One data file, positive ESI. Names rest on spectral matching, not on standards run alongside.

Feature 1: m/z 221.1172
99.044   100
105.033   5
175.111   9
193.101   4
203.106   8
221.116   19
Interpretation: Main product ions: 203.106 C13H15O2+, 175.111 C12H15O+, 105.033 C7H5O+, 99.044 C5H7O2+. Ion formula C13H17O3+; adduct and structure open. RT = 6.4 min

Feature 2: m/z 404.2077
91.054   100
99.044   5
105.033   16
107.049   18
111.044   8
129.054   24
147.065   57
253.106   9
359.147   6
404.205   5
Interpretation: Main product ions: 253.106 C13H17O5+, 147.065 C6H11O4+, 129.054 C6H9O3+, 107.049 C7H7O+, 105.033 C7H5O+, 91.054 C7H7+. Ion formula C22H30NO6+; adduct and structure open. RT = 6.1 min

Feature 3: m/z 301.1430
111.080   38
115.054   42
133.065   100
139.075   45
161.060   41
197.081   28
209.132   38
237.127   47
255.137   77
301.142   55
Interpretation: Fragments: 255.137 C17H19O2+, 133.065 C9H9O+. Ion formula C18H21O4+; adduct and structure open. RT = 7.3 min

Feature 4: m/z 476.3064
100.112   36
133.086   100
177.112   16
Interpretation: Main product ions: 177.112 C8H17O4+, 133.086 C6H13O3+. Ion formula C20H46NO11+; adduct and structure open. Class: Organooxygen compounds. RT = 3.8 min

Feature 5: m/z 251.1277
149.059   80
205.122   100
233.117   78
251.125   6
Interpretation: C14H19O4+; most likely C14H18O4 as [M+H]+. No structure assigned. Class: Organooxygen compounds. RT = 4.0 min.
Ranked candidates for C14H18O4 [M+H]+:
  5-(4-ethoxyphenyl)-3-methyl-5-oxopentanoic acid, CCOc1ccc(C(=O)CC(C)CC(=O)O)cc1, p=0.22
  6-(4-ethoxyphenyl)-6-oxohexanoic acid, CCOc1ccc(C(=O)CCCCC(=O)O)cc1, p=0.17
  something else, p=0.61

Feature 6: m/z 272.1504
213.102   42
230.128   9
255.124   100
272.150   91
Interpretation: Assigned ions: 255.124 C14H15N4O+, 213.102 C13H13N2O+. C14H18N5O+; most likely C14H17N5O as [M+H]+. No structure assigned. RT = 5.6 min

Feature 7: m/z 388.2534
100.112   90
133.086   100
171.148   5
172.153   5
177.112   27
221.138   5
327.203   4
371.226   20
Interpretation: Fragments: 371.226 C16H35O9+, 177.112 C8H17O4+, 133.086 C6H13O3+. Ion formula C16H38NO9+; adduct and structure open. Class: Organooxygen compounds. RT = 3.8 min

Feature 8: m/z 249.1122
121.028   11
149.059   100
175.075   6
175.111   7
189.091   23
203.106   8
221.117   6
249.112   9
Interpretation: Main product ions: 203.106 C13H15O2+, 189.091 C12H13O2+, 149.059 C9H9O2+, 121.028 C7H5O2+. Ion formula C14H17O4+; adduct and structure open. RT = 6.0 min

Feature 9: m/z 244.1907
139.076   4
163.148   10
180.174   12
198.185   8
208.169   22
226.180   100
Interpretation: Peaks explained: 226.180 C13H24NO2+, 208.169 C13H22NO+, 180.174 C12H22N+. C13H26NO3+; most likely C13H25NO3 as [M+H]+. No structure assigned. RT = 3.9 min.
Ranked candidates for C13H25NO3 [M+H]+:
  13-amino-13-oxotridecanoic acid, NC(=O)CCCCCCCCCCCC(=O)O (in silico), p=0.08
  N-Undecanoylglycine, CCCCCCCCCCC(=O)NCC(=O)O, p=0.05
  NCCCC(=O)CCCCCCCCC(=O)O (in silico), p=0.04
  something else, p=0.83

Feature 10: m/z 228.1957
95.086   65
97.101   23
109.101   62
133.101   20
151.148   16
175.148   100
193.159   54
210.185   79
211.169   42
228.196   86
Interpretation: Assigned ions: 210.185 C13H24NO+, 175.148 C13H19+. Ion formula C13H26NO2+; adduct and structure open. Class: Fatty Acyls. RT = 6.8 min

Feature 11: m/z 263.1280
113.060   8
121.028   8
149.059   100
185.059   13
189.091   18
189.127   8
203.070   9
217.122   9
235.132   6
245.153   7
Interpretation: Fragments: 189.091 C12H13O2+, 149.059 C9H9O2+. Ion formula C15H19O4+; adduct and structure open. RT = 7.5 min

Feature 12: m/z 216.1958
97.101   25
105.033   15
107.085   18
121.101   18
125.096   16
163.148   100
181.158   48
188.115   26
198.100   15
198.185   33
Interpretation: Fragments: 198.185 C12H24NO+, 181.158 C12H21O+, 163.148 C12H19+, 121.101 C9H13+, 107.085 C8H11+, 97.101 C7H13+. C12H26NO2+; most likely C12H25NO2 as [M+H]+. No structure assigned. RT = 6.1 min.
Ranked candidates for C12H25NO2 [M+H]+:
  12-hydroxydodecanamide, NC(=O)CCCCCCCCCCCO, p=0.16
  12-Aminododecanoic acid, NCCCCCCCCCCCC(=O)O, p=0.04
  something else, p=0.80

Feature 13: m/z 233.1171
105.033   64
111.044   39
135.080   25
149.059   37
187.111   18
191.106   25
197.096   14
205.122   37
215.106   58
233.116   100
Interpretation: Assigned ions: 215.106 C14H15O2+, 111.044 C6H7O2+, 105.033 C7H5O+. Ion formula C14H17O3+; adduct and structure open. RT = 5.8 min

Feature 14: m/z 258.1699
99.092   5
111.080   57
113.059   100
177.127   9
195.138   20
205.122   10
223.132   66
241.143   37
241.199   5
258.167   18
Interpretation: Main product ions: 241.143 C13H21O4+, 223.132 C13H19O3+, 205.122 C13H17O2+, 195.138 C12H19O2+, 113.059 C6H9O2+, 111.080 C7H11O+. Ion formula C13H24NO4+; adduct and structure open. Class: Lactones. RT = 5.4 min

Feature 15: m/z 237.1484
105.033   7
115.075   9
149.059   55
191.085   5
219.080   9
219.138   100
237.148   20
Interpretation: Fragment formulas: 219.138 C14H19O2+, 149.059 C9H9O2+, 115.075 C6H11O2+, 105.033 C7H5O+. Ion formula C14H21O3+; adduct and structure open. Class: Organooxygen compounds. RT = 6.8 min

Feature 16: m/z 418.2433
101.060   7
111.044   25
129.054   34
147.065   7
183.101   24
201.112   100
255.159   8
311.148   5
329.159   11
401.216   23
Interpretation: Peaks explained: 201.112 C10H17O4+, 129.054 C6H9O3+, 111.044 C6H7O2+. Tentative: (AA-BD)2 cylic (C20H32O8, [M+NH4]+), O=C1CCCCC(=O)OCCCCOC(=O)CCCCC(=O)OCCCCO1, or a close isomer. RT = 7.8 min

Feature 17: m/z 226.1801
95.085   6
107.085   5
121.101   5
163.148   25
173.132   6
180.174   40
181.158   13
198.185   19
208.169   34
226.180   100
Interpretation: Fragments: 208.169 C13H22NO+, 180.174 C12H22N+. Ion formula C13H24NO2+; adduct and structure open. RT = 3.9 min

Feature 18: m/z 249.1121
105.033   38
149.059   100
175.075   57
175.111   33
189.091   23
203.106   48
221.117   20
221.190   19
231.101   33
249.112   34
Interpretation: Ion formula C14H17O4+; adduct and structure open. RT = 7.1 min

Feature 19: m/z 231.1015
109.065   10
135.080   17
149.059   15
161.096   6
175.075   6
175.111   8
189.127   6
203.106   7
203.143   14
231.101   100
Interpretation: Main product ions: 149.059 C9H9O2+, 135.080 C9H11O+. Ion formula C14H15O3+; adduct and structure open. RT = 7.6 min

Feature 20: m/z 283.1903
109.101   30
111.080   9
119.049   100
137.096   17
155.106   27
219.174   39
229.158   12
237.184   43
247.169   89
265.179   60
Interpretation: Fragments: 265.179 C16H25O3+, 247.169 C16H23O2+, 237.184 C15H25O2+, 119.049 C8H7O+. Ion formula C16H27O4+; adduct and structure open. RT = 7.2 min

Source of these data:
Organism or sample type: Homo sapiens
Instrument: LTQ Orbitrap Velos
Preparation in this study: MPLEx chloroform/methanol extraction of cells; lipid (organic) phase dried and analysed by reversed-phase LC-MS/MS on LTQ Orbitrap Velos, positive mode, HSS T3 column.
Treatment: icMERS-CoV infection
Time: 0 h
Extract: MPLEx chloroform/methanol, lipid phase
Method: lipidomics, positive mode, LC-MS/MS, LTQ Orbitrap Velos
Material: primary human airway epithelial cells
Project: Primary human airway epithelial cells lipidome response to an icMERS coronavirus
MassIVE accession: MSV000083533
